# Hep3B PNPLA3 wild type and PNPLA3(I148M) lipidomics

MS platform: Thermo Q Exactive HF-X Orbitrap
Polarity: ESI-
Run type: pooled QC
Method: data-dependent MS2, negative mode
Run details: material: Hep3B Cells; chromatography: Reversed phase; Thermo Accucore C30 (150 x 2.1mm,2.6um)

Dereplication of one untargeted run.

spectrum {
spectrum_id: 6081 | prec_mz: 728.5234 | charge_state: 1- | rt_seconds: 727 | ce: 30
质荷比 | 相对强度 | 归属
140.0108 | 4 | C2H7NO4P-
253.2169 | 3 | 
267.2328 | 100 | C17H31O2-
281.2485 | 64 | C18H33O2-
302.8318 | 5 | 
}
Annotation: Fragments are those of a phosphatidylethanolamine. Mass fits PE 17:1_18:1, C40H76NO8P, as [M-H]-.

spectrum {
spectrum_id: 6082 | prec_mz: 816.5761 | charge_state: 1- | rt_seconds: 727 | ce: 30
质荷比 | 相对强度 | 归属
168.0423 | 6 | C4H11NO4P-
224.0690 | 4 | 
253.2166 | 5 | C16H29O2-
267.2328 | 100 | C17H31O2-
279.2331 | 5 | C18H31O2-
281.2484 | 100 | C18H33O2-
295.2643 | 5 | C19H35O2-
302.8360 | 8 | 
492.3079 | 4 | C24H47NO7P-
}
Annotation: Likely formula C43H82NO8P ([M+HCOO]-, ion C44H83NO10P-). Class: Glycerophospholipids. (p = 0.95)

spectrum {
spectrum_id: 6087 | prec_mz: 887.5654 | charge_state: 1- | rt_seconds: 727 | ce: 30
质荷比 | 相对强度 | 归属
62.0882 | 17 | 
72.9896 | 12 | 
73.9414 | 13 | 
78.9580 | 19 | O3P-
84.0561 | 12 | 
112.9854 | 14 | 
152.9945 | 17 | 
223.0010 | 15 | C6H8O7P-
241.0122 | 87 | C6H10O8P-
283.2643 | 100 | C18H35O2-
302.8222 | 38 | 
302.8432 | 24 | 
305.2489 | 92 | C20H33O2-
349.1165 | 11 | 
419.2555 | 25 | C21H40O6P-
703.0844 | 16 | 
770.9714 | 15 | 
794.5953 | 15 | 
}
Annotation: [M-H]- of PI 18:0_20:3, C47H85O13P (rule-based lipid annotation).

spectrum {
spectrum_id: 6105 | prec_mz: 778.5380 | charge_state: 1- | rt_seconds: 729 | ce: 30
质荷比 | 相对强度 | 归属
62.0846 | 7 | 
173.0904 | 6 | 
205.8021 | 6 | 
235.2179 | 7 | 
245.2414 | 6 | 
254.2213 | 7 | 
255.2335 | 13 | C16H31O2-
259.2432 | 13 | C19H31-
295.2642 | 67 | C19H35O2-
302.8200 | 12 | 
302.8413 | 19 | 
303.2329 | 100 | C20H31O2-
310.8108 | 6 | 
399.9023 | 6 | 
452.9995 | 7 | 
492.3081 | 8 | C24H47NO7P-
632.6096 | 7 | 
703.0623 | 10 | 
}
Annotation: Likely formula C44H78NO8P ([M-H]-, ion C44H77NO8P-). Class: Glycerophospholipids. (p = 1.00)

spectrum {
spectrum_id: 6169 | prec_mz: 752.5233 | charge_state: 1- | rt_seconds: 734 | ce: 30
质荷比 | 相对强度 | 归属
140.0110 | 8 | C2H7NO4P-
196.0374 | 5 | C5H11NO5P-
259.2429 | 15 | C19H31-
269.2485 | 72 | C17H33O2-
302.8362 | 5 | 
303.2326 | 100 | C20H31O2-
466.2946 | 5 | C22H45NO7P-
}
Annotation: [M-H]- of PE 17:0_20:4, C42H76NO8P (rule-based lipid annotation).
